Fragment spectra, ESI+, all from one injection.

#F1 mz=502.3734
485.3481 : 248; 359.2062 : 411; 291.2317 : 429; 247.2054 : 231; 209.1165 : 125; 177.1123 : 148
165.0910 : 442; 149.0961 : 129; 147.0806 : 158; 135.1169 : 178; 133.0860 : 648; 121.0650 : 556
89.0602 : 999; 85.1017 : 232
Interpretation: Ion formula C27H52NO7+; adduct and structure open. Likely class: Benzene and substituted derivatives. Confidence 1.00. Observed at 635 s.
Peak assignments: m/z 85.1017 C6H13+ | m/z 121.0650 C8H9O+ | m/z 135.1169 C10H15+ | m/z 147.0806 C10H11O+ | m/z 165.0910 C10H13O2+ | m/z 209.1165 C12H17O3+ | m/z 247.2054 C17H27O+ | m/z 359.2062 C18H31O7+ | m/z 485.3481 C27H49O7+

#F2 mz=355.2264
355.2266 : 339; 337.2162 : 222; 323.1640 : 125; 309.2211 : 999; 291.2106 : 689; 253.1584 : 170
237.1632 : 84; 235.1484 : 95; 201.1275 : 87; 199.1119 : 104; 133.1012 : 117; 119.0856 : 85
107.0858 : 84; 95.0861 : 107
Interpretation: Ion formula C23H31O3+; adduct and structure open. Confidence 1.00. Observed at 636 s.
Peak assignments: m/z 95.0861 C7H11+ | m/z 107.0858 C8H11+ | m/z 119.0856 C9H11+ | m/z 199.1119 C14H15O+ | m/z 201.1275 C14H17O+ | m/z 235.1484 C18H19+ | m/z 237.1632 C18H21+ | m/z 253.1584 C18H21O+ | m/z 291.2106 C22H27+ | m/z 309.2211 C22H29O+ | m/z 337.2162 C23H29O2+ | m/z 355.2266 precursor

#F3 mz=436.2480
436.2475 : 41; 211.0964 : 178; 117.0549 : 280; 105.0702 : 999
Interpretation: Ion formula C27H34NO4+; adduct and structure open. Confidence 0.96. Observed at 642 s.
Peak assignments: m/z 105.0702 C8H9+ | m/z 117.0549 C5H9O3+ | m/z 211.0964 C11H15O4+ | m/z 436.2475 precursor

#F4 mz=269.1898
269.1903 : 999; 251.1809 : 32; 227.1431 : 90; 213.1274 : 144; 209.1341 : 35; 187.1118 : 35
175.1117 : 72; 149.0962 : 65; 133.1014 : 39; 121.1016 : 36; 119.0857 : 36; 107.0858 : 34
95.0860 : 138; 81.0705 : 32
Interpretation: Ion formula C19H25O+; adduct and structure open. Confidence 1.00. Observed at 643 s.
Peak assignments: m/z 81.0705 C6H9+ | m/z 95.0860 C7H11+ | m/z 107.0858 C8H11+ | m/z 119.0857 C9H11+ | m/z 175.1117 C12H15O+ | m/z 187.1118 C13H15O+ | m/z 213.1274 C15H17O+ | m/z 227.1431 C16H19O+ | m/z 269.1903 precursor

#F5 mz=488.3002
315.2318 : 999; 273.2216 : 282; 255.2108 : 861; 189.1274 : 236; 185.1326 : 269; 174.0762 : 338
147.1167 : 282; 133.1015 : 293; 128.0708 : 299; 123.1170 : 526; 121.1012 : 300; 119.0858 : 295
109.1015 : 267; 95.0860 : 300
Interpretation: Ion formula C28H42NO6+; adduct and structure open. Confidence 0.94. Observed at 647 s.
Peak assignments: m/z 95.0860 C7H11+ | m/z 109.1015 C8H13+ | m/z 119.0858 C9H11+ | m/z 123.1170 C9H15+ | m/z 128.0708 C6H10NO2+ | m/z 147.1167 C11H15+ | m/z 174.0762 C7H12NO4+ | m/z 185.1326 C14H17+ | m/z 189.1274 C13H17O+ | m/z 255.2108 C19H27+ | m/z 273.2216 C19H29O+ | m/z 315.2318 C21H31O2+

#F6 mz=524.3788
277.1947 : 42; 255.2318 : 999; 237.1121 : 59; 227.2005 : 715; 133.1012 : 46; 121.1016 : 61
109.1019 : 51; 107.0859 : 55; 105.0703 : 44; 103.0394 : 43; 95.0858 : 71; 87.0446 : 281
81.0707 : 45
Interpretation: C26H54NO9+; most likely C26H50O9 as [M+NH4]+. No structure assigned. Confidence 0.93. Observed at 651 s.
Possible structures for C26H50O9 [M+NH4]+ (probability): CCCCCCCCCCCC(=O)OCCOCCOCCOCCOCCOCCC(=O)OC: 0.18 | CCCCCCCCCCCC(=O)OCCOCCOCCOCCOCCOCCOC(C)=O: 0.15 | not listed: 0.67
Peak assignments: m/z 81.0707 C6H9+ | m/z 87.0446 C4H7O2+ | m/z 95.0858 C7H11+ | m/z 103.0394 C4H7O3+ | m/z 105.0703 C8H9+ | m/z 107.0859 C8H11+ | m/z 109.1019 C8H13+ | m/z 227.2005 C14H27O2+ | m/z 237.1121 C13H17O4+ | m/z 255.2318 C16H31O2+ | m/z 277.1947 C21H25+

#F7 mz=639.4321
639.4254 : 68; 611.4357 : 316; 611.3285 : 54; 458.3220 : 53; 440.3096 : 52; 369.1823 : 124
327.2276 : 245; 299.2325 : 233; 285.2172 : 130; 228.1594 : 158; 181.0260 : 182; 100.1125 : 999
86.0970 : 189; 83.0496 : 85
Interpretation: C33H59N4O8+; most likely C33H58N4O8 as [M+H]+. No structure assigned. Likely class: Peptidomimetics. Confidence 0.97. Observed at 653 s.
Possible structures for C33H58N4O8 [M+H]+ (probability): Sporidesmolide-I, CC(C)CC1N=C(O)C(C(C)C)N=C(O)C(C(C)C)OC(=O)C(CC(C)C)N(C)C(=O)C(C(C)C)N=C(O)C(C(C)C)OC1=O: 0.30 | CC(C)CC1NC(=O)C(C(C)C)NC(=O)CC(C)COC(=O)C(CC(C)C)N(C)C(=O)C(C(C)C)NC(=O)C(C(C)C)OC1=O: 0.15 | not listed: 0.55
Peak assignments: m/z 83.0496 C5H7O+ | m/z 86.0970 C5H12N+ | m/z 100.1125 C6H14N+ | m/z 228.1594 C12H22NO3+ | m/z 285.2172 C15H29N2O3+ | m/z 299.2325 C16H31N2O3+ | m/z 327.2276 C17H31N2O4+ | m/z 458.3220 C23H44N3O6+

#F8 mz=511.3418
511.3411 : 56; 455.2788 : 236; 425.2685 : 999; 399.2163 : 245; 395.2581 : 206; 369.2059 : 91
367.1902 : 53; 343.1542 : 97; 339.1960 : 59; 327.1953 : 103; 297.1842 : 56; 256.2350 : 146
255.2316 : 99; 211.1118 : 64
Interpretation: Ion formula C32H47O5+; adduct and structure open. Confidence 0.96. Observed at 663 s.
Peak assignments: m/z 211.1118 C15H15O+ | m/z 255.2316 C16H31O2+ | m/z 297.1842 C20H25O2+ | m/z 327.1953 C21H27O3+ | m/z 339.1960 C22H27O3+ | m/z 343.1542 C20H23O5+ | m/z 367.1902 C23H27O4+ | m/z 369.2059 C23H29O4+ | m/z 395.2581 C26H35O3+ | m/z 399.2163 C24H31O5+ | m/z 425.2685 C27H37O4+ | m/z 455.2788 C28H39O5+ | m/z 511.3411 precursor

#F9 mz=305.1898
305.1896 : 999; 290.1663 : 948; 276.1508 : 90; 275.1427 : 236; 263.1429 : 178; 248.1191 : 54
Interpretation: Ion formula C22H25O+; adduct and structure open. Confidence 0.98. Observed at 664 s.
Peak assignments: m/z 263.1429 C19H19O+ | m/z 275.1427 C20H19O+ | m/z 290.1663 C21H22O+• | m/z 305.1896 precursor

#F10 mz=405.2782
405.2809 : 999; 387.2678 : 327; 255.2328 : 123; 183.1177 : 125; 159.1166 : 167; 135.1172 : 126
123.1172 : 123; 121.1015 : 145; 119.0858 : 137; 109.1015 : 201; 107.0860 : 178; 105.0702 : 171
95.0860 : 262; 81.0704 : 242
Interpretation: Ion formula C28H37O2+; adduct and structure open. Confidence 0.97. Observed at 666 s.
Peak assignments: m/z 81.0704 C6H9+ | m/z 95.0860 C7H11+ | m/z 105.0702 C8H9+ | m/z 107.0860 C8H11+ | m/z 109.1015 C8H13+ | m/z 119.0858 C9H11+ | m/z 123.1172 C9H15+ | m/z 135.1172 C10H15+ | m/z 183.1177 C14H15+ | m/z 255.2328 C16H31O2+ | m/z 387.2678 C28H35O+ | m/z 405.2809 precursor

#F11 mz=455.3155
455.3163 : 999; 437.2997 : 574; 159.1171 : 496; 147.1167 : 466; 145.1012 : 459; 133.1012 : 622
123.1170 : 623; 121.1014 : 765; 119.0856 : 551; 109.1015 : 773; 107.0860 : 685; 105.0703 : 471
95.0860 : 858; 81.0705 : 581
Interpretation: Ion formula C29H43O4+; adduct and structure open. Confidence 1.00. Observed at 671 s.
Peak assignments: m/z 81.0705 C6H9+ | m/z 95.0860 C7H11+ | m/z 105.0703 C8H9+ | m/z 107.0860 C8H11+ | m/z 109.1015 C8H13+ | m/z 119.0856 C9H11+ | m/z 123.1170 C9H15+ | m/z 147.1167 C11H15+ | m/z 455.3163 precursor

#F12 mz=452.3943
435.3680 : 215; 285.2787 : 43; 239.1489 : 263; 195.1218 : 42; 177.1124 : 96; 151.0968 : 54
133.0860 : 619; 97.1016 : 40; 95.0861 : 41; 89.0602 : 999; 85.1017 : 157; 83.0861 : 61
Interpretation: C24H54NO6+; most likely C24H50O6 as [M+NH4]+. No structure assigned. Likely class: Organooxygen compounds. Confidence 0.94. Observed at 674 s.
Possible structures for C24H50O6 [M+NH4]+ (probability): CCCCCCCCCCCCCCOCCOCCOCCOCCOCCO: 0.53 | not listed: 0.47
Peak assignments: m/z 83.0861 C6H11+ | m/z 85.1017 C6H13+ | m/z 95.0861 C7H11+ | m/z 97.1016 C7H13+ | m/z 151.0968 C6H15O4+ | m/z 239.1489 C10H23O6+ | m/z 435.3680 C24H51O6+

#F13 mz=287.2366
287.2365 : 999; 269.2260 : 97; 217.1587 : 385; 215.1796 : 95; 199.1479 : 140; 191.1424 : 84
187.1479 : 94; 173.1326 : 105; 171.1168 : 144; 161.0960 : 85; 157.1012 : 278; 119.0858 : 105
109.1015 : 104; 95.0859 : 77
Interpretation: Ion formula C20H31O+; adduct and structure open. Confidence 1.00. Observed at 674 s.
Peak assignments: m/z 95.0859 C7H11+ | m/z 109.1015 C8H13+ | m/z 119.0858 C9H11+ | m/z 171.1168 C13H15+ | m/z 173.1326 C13H17+ | m/z 187.1479 C14H19+ | m/z 191.1424 C13H19O+ | m/z 199.1479 C15H19+ | m/z 215.1796 C16H23+ | m/z 217.1587 C15H21O+ | m/z 269.2260 C20H29+ | m/z 287.2365 precursor

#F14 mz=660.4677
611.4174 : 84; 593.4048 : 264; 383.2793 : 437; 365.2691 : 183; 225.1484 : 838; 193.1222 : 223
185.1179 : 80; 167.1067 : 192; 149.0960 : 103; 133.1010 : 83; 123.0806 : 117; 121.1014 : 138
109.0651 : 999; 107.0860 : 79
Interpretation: C35H66NO10+; most likely C35H62O10 as [M+NH4]+. No structure assigned. Confidence 0.99. Observed at 678 s.
Peak assignments: m/z 107.0860 C8H11+ | m/z 109.0651 C7H9O+ | m/z 167.1067 C10H15O2+ | m/z 185.1179 C10H17O3+ | m/z 193.1222 C12H17O2+ | m/z 225.1484 C13H21O3+ | m/z 365.2691 C22H37O4+ | m/z 383.2793 C22H39O5+ | m/z 593.4048 C34H57O8+ | m/z 611.4174 C34H59O9+

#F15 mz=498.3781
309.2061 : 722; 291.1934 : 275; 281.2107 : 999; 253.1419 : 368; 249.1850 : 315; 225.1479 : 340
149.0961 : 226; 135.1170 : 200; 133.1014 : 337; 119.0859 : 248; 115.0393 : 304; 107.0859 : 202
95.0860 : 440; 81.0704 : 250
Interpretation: C28H52NO6+; most likely C28H48O6 as [M+NH4]+. No structure assigned. Confidence 0.94. Observed at 680 s.
Peak assignments: m/z 81.0704 C6H9+ | m/z 95.0860 C7H11+ | m/z 107.0859 C8H11+ | m/z 115.0393 C5H7O3+ | m/z 119.0859 C9H11+ | m/z 135.1170 C10H15+ | m/z 225.1479 C13H21O3+ | m/z 249.1850 C16H25O2+ | m/z 281.2107 C17H29O3+ | m/z 309.2061 C18H29O4+

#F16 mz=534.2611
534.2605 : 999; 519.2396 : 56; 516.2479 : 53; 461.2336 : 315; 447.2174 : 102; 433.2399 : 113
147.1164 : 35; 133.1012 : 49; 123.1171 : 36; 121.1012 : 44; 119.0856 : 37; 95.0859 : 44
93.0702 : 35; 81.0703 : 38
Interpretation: Best formula C28H32FN7O3 as [M+H]+; not identified further. Observed at 689 s.
Peak assignments: m/z 81.0703 C6H9+ | m/z 95.0859 C7H11+ | m/z 119.0856 C9H11+ | m/z 123.1171 C9H15+ | m/z 147.1164 C11H15+ | m/z 433.2399 C26H30FN4O+ | m/z 519.2396 C27H30FN7O3+• | m/z 534.2605 precursor

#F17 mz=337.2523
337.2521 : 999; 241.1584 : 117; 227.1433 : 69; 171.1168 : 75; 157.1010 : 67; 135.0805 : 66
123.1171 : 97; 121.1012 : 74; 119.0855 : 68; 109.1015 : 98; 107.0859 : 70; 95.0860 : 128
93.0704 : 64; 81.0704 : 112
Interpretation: Best ion formula, uncertain: C24H33O+. Confidence 0.67. Observed at 694 s.
Peak assignments: m/z 81.0704 C6H9+ | m/z 93.0704 C7H9+ | m/z 95.0860 C7H11+ | m/z 107.0859 C8H11+ | m/z 109.1015 C8H13+ | m/z 119.0855 C9H11+ | m/z 123.1171 C9H15+ | m/z 171.1168 C13H15+ | m/z 227.1433 C16H19O+ | m/z 241.1584 C17H21O+ | m/z 337.2521 precursor

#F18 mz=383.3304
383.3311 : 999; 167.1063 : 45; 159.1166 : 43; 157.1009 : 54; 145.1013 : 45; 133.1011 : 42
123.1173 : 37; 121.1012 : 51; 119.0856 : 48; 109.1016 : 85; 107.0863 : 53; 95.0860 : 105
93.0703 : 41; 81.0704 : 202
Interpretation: Ion formula C27H43O+; adduct and structure open. Confidence 1.00. Observed at 696 s.
Possible structures (probability): CC(C)CCCC(C)C1CCC2C3=CC=C4CC(=O)CCC4(C)C3CCC21C as [M+H]+: 0.16 | alfacalcidol, C=C1C(=CC=C2CCCC3(C)C2CCC3C(C)CCCC(C)C)CC(O)CC1O as [M+H-H2O]+: 0.11 | not listed: 0.73
Peak assignments: m/z 81.0704 C6H9+ | m/z 93.0703 C7H9+ | m/z 95.0860 C7H11+ | m/z 107.0863 C8H11+ | m/z 109.1016 C8H13+ | m/z 119.0856 C9H11+ | m/z 123.1173 C9H15+ | m/z 383.3311 precursor

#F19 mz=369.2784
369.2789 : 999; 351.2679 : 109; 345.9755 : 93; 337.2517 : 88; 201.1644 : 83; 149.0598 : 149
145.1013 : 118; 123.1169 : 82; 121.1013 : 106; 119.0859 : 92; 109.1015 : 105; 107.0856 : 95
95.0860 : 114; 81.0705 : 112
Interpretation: Ion formula C25H37O2+; adduct and structure open. Confidence 1.00. Observed at 696 s.
Possible structures (probability): Variecolin, C=C(C)C1CCC2(C)CCC3(C)CC4C(C)CC(=O)C4C(C=O)=CCC3C12 as [M+H]+: 0.06 | CC1=CCC2(C)C(=O)C3OCC(C)C3C2CC=C(C)C(O)CCC(C)=CCC1 as [M+H-H2O]+: 0.06 | not listed: 0.88
Peak assignments: m/z 81.0705 C6H9+ | m/z 95.0860 C7H11+ | m/z 107.0856 C8H11+ | m/z 109.1015 C8H13+ | m/z 119.0859 C9H11+ | m/z 123.1169 C9H15+ | m/z 149.0598 C9H9O2+ | m/z 201.1644 C15H21+ | m/z 351.2679 C25H35O+ | m/z 369.2789 precursor

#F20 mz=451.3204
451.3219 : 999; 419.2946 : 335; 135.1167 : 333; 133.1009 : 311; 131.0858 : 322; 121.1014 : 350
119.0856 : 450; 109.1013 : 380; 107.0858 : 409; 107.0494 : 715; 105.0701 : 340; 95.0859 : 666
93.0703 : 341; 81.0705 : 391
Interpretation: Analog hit: enoxolone | CC1(C(=O)O)CCC2(C)CCC3(C)C(=CC(=O)C4C5(C)CCC(O)C(C)(C)C5CCC43C)C2C1 | [M+H-H2O]+ | delta -2.0157 | -H2. Ion formula C30H43O3+. Treat the relationship as a lead only. Observed at 701 s.
Peak assignments: m/z 81.0705 C6H9+ | m/z 93.0703 C7H9+ | m/z 95.0859 C7H11+ | m/z 105.0701 C8H9+ | m/z 107.0494 C7H7O+ | m/z 107.0858 C8H11+ | m/z 109.1013 C8H13+ | m/z 119.0856 C9H11+ | m/z 131.0858 C10H11+ | m/z 135.1167 C10H15+ | m/z 451.3219 precursor

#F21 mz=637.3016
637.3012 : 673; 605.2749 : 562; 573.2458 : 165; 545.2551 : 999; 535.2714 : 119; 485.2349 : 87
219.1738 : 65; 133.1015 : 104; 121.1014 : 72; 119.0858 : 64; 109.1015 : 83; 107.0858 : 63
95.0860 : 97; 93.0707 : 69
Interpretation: C37H41N4O6+; most likely C37H40N4O6 as [M+H]+. No structure assigned. Likely class: Tetrapyrroles and derivatives. Confidence 0.97. Observed at 702 s.
Peak assignments: m/z 93.0707 C7H9+ | m/z 95.0860 C7H11+ | m/z 107.0858 C8H11+ | m/z 109.1015 C8H13+ | m/z 119.0858 C9H11+ | m/z 219.1738 C15H23O+ | m/z 485.2349 C32H29N4O+ | m/z 535.2714 C33H35N4O3+ | m/z 545.2551 C34H33N4O3+ | m/z 605.2749 C36H37N4O5+ | m/z 637.3012 precursor

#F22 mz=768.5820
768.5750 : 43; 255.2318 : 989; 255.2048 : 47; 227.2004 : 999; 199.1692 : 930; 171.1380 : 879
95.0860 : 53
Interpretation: C40H82NO12+; most likely C40H78O12 as [M+NH4]+. No structure assigned. Likely class: Glycerolipids. Confidence 0.97. Observed at 722 s.
Possible structures for C40H78O12 [M+NH4]+ (probability): CCCCCCCCCCCC(=O)OCCOCCOCCOCCOCCOCCOCCOCCOCCOC(=O)CCCCCCCCC: 0.44 | CCCCCCCCCCCCCC(=O)OCCOCCOCCOCCOCCOCCOCCOCCOCCOC(=O)CCCCCCC (in silico): 0.08 | not listed: 0.48
Peak assignments: m/z 95.0860 C7H11+ | m/z 171.1380 C10H19O2+ | m/z 199.1692 C12H23O2+ | m/z 227.2004 C14H27O2+ | m/z 255.2318 C16H31O2+ | m/z 768.5750 precursor

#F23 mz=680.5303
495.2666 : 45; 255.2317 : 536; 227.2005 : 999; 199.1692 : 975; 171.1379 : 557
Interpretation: C36H74NO10+; most likely C36H70O10 as [M+NH4]+. No structure assigned. Likely class: Fatty Acyls. Confidence 0.98. Observed at 727 s.
Possible structures for C36H70O10 [M+NH4]+ (probability): CCCCCCCCCCCC(=O)OCCOCCOCCOCCOCCOCCOCCOC(=O)CCCCCCCCC: 0.50 | CCCCCCCCCCCCCC(=O)OCCOCCOCCOCCOCCOCCOCCOC(=O)CCCCCCC (in silico): 0.06 | not listed: 0.44
Peak assignments: m/z 171.1379 C10H19O2+ | m/z 199.1692 C12H23O2+ | m/z 227.2005 C14H27O2+ | m/z 255.2317 C16H31O2+

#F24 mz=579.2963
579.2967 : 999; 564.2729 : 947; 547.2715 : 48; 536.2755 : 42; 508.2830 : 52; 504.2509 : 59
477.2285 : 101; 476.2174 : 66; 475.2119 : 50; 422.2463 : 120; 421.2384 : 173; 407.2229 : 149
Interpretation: C35H39N4O4+; most likely C35H38N4O4 as [M+H]+. No structure assigned. Likely class: Tetrapyrroles and derivatives. Confidence 0.95. Observed at 731 s.
Possible structures for C35H38N4O4 [M+H]+ (probability): CCC1=C(C)C2=NC1=CC1=C(C)C3=C(O)CC(=C4NC(=C(C)C5=NC(=C2)C(C(C)=O)=C5C)C(C)C4CCC(=O)OC)C3=N1: 0.13 | CCC(O)=C1C2=NC(=C1C)C=C1NC(=C3CC(=O)C4=C(C)C(=CC5=NC(=C2)C(C)=C5CC)N=C34)C(CCC(=O)OC)C1C: 0.06 | not listed: 0.81
Peak assignments: m/z 475.2119 C30H27N4O2+ | m/z 477.2285 C30H29N4O2+ | m/z 547.2715 C34H35N4O3+ | m/z 564.2729 C34H36N4O4+• | m/z 579.2967 precursor

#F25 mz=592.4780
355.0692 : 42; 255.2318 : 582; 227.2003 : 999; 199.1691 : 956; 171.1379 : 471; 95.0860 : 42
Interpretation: C32H66NO8+; most likely C32H62O8 as [M+NH4]+. No structure assigned. Confidence 0.91. Observed at 734 s.
Possible structures for C32H62O8 [M+NH4]+ (probability): CCCCCCCCCCCCCC(=O)OCCOCCOCCOCCOCCOC(=O)CCCCCCC (in silico): 0.20 | CCCCCCCCCCCC(=O)OCCOCCOCCOCCOCCOC(=O)CCCCCCCCC: 0.04 | not listed: 0.76
Peak assignments: m/z 95.0860 C7H11+ | m/z 171.1379 C10H19O2+ | m/z 199.1691 C12H23O2+ | m/z 227.2003 C14H27O2+ | m/z 255.2318 C16H31O2+

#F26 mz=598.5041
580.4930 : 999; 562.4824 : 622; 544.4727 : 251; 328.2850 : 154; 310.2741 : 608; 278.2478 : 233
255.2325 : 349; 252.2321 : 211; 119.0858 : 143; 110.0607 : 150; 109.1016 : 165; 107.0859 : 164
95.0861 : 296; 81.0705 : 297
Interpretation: Best ion formula, uncertain: C35H68NO6+. Confidence 0.81. Observed at 741 s.
Peak assignments: m/z 81.0705 C6H9+ | m/z 95.0861 C7H11+ | m/z 107.0859 C8H11+ | m/z 109.1016 C8H13+ | m/z 119.0858 C9H11+ | m/z 252.2321 C16H30NO+ | m/z 255.2325 C16H31O2+ | m/z 278.2478 C18H32NO+ | m/z 310.2741 C19H36NO2+ | m/z 328.2850 C19H38NO3+ | m/z 544.4727 C35H62NO3+ | m/z 562.4824 C35H64NO4+ | m/z 580.4930 C35H66NO5+

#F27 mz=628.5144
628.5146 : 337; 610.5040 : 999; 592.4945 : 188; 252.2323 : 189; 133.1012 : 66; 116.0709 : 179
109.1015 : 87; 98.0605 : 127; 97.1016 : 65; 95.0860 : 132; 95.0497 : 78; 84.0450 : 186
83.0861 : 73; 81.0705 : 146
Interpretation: C36H70NO7+; most likely C36H69NO7 as [M+H]+. No structure assigned. Confidence 0.86. Observed at 751 s.
Peak assignments: m/z 81.0705 C6H9+ | m/z 83.0861 C6H11+ | m/z 84.0450 C4H6NO+ | m/z 95.0497 C6H7O+ | m/z 95.0860 C7H11+ | m/z 97.1016 C7H13+ | m/z 98.0605 C5H8NO+ | m/z 109.1015 C8H13+ | m/z 116.0709 C5H10NO2+ | m/z 252.2323 C16H30NO+ | m/z 592.4945 C36H66NO5+ | m/z 610.5040 C36H68NO6+ | m/z 628.5146 precursor

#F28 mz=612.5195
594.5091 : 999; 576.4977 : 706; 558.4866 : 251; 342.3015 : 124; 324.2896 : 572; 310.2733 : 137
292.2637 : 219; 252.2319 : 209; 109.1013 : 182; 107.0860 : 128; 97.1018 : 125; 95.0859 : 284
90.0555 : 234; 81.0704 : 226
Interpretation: Best ion formula, uncertain: C36H70NO6+. Confidence 0.59. Observed at 760 s.
Peak assignments: m/z 81.0704 C6H9+ | m/z 90.0555 C3H8NO2+ | m/z 95.0859 C7H11+ | m/z 97.1018 C7H13+ | m/z 107.0860 C8H11+ | m/z 109.1013 C8H13+ | m/z 252.2319 C16H30NO+ | m/z 292.2637 C19H34NO+ | m/z 310.2733 C19H36NO2+ | m/z 324.2896 C20H38NO2+ | m/z 342.3015 C20H40NO3+ | m/z 576.4977 C36H66NO4+ | m/z 594.5091 C36H68NO5+

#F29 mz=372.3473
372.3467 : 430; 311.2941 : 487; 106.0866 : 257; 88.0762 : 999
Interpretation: C22H46NO3+; most likely C22H45NO3 as [M+H]+. No structure assigned. Confidence 0.99. Observed at 774 s.
Possible structures for C22H45NO3 [M+H]+ (probability): N,N-bis(2-hydroxyethyl)octadecanamide, CCCCCCCCCCCCCCCCCC(=O)N(CCO)CCO: 0.19 | 2-(2-hydroxyethylamino)ethyl octadecanoate, CCCCCCCCCCCCCCCCCC(=O)OCCNCCO: 0.19 | not listed: 0.62
Peak assignments: m/z 88.0762 C4H10NO+ | m/z 106.0866 C4H12NO2+ | m/z 311.2941 C20H39O2+ | m/z 372.3467 precursor

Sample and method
Source given for the study: environmental samples
Acquired on: Q Exactive
Preparation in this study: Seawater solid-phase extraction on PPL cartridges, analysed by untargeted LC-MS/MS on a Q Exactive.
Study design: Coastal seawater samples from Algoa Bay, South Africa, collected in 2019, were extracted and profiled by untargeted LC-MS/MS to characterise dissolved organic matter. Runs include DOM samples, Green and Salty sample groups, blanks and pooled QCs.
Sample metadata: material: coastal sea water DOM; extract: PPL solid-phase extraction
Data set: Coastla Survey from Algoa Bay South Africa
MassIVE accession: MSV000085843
